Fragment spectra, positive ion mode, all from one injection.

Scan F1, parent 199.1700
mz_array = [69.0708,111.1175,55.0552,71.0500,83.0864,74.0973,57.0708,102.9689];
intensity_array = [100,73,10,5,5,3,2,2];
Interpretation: The ion is C12H23O2+. (p = 1.00). tR 15.5 min.
Ranked candidates for C12H24O3 [M+H-H2O]+: CC(C)C(=O)OCC(C)(C)C(O)C(C)C 0.16; other 0.84
Peak assignments: m/z 111.1175 C8H15+ (loss of C4H8O2); m/z 83.0864 C6H11+; m/z 71.0500 C4H7O+; m/z 69.0708 C5H9+; m/z 55.0552 C4H7+

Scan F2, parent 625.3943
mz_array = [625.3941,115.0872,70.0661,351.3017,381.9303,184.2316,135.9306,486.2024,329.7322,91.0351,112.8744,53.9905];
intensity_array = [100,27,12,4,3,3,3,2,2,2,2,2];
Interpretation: Unknown. tR 15.7 min.

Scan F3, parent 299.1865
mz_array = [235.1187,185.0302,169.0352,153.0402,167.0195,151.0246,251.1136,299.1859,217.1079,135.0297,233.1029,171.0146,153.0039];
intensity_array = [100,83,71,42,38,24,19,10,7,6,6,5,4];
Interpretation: Not annotated. tR 15.7 min.

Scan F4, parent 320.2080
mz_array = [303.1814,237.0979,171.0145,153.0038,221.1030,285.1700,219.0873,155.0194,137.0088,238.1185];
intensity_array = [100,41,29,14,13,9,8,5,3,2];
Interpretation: Not annotated. tR 15.7 min.

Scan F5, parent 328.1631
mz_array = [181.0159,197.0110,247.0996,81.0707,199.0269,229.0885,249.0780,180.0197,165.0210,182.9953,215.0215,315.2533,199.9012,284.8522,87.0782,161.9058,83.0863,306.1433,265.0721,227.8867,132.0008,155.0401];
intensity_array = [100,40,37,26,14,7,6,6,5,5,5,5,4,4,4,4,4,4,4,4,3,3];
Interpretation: No confident match or formula. tR 15.8 min.

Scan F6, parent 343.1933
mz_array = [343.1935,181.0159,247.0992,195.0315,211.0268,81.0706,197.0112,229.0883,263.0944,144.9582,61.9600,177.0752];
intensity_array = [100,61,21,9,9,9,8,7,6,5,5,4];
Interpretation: No annotation. tR 15.8 min.

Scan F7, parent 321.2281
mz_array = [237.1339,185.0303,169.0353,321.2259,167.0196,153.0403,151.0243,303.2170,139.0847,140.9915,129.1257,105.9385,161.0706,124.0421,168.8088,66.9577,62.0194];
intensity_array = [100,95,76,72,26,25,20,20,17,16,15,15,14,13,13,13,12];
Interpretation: No annotation. tR 16.2 min.

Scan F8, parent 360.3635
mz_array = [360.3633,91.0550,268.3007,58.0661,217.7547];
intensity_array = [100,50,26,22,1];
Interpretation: [M]+ of C25H46N: Cetalkonium, CCCCCCCCCCCCCCCC[N+](C)(C)Cc1ccccc1, or an isomer much like it. (p = 0.97). tR 17.1 min.
Ranked candidates for C25H46N [M]+: Cetalkonium, CCCCCCCCCCCCCCCC[N+](C)(C)Cc1ccccc1 0.97; other 0.03
Peak assignments: m/z 360.3633 precursor; m/z 268.3007 C18H38N+ (loss of C7H8); m/z 91.0550 C7H7+; m/z 58.0661 C3H8N+

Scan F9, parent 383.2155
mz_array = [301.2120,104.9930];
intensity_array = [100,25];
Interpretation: No annotation. tR 17.3 min.

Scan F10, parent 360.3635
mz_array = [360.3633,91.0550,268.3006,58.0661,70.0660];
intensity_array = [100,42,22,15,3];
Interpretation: [M]+ of C25H46N: Cetalkonium, CCCCCCCCCCCCCCCC[N+](C)(C)Cc1ccccc1, or an isomer much like it. (p = 0.97). tR 17.5 min.
Ranked candidates for C25H46N [M]+: Cetalkonium, CCCCCCCCCCCCCCCC[N+](C)(C)Cc1ccccc1 0.97; other 0.03
Peak assignments: m/z 360.3633 precursor; m/z 268.3006 C18H38N+ (loss of C7H8); m/z 91.0550 C7H7+; m/z 70.0660 C4H8N+; m/z 58.0661 C3H8N+

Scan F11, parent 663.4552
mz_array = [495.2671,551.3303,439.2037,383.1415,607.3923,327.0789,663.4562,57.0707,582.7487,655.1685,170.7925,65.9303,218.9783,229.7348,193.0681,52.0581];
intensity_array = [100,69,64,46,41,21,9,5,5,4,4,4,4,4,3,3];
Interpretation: Formula C42H63O4P, ion [M+H]+. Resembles Tris(2,4-di-tert-butylphenyl)phosphate (CC(C)(C)c1ccc(OP(=O)(Oc2ccc(C(C)(C)C)cc2C(C)(C)C)Oc2ccc(C(C)(C)C)cc2C(C)(C)C)c(C(C)(C)C)c1) but not peak for peak; possibly an isomer. tR 17.5 min.
Peak assignments: m/z 663.4562 precursor; m/z 607.3923 C38H56O4P+ (loss of C4H8); m/z 551.3303 C34H48O4P+; m/z 495.2671 C30H40O4P+; m/z 439.2037 C26H32O4P+; m/z 383.1415 C22H24O4P+

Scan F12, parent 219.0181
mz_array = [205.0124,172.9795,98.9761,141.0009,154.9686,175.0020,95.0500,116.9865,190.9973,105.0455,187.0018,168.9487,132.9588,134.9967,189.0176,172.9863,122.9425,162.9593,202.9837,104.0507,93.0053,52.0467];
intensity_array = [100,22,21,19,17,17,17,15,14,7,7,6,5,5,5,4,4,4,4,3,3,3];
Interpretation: No annotation. tR 21.0 min.

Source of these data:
Source: Rahnella aquatilis
MS platform: Q Exactive
Preparation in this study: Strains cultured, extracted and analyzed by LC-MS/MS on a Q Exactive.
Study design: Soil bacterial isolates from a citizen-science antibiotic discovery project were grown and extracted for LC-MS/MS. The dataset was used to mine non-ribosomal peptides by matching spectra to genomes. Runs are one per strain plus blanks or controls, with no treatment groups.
Strain: DSM 4594
Data set: Tiny Earth JGI strains Batch 1
Accession: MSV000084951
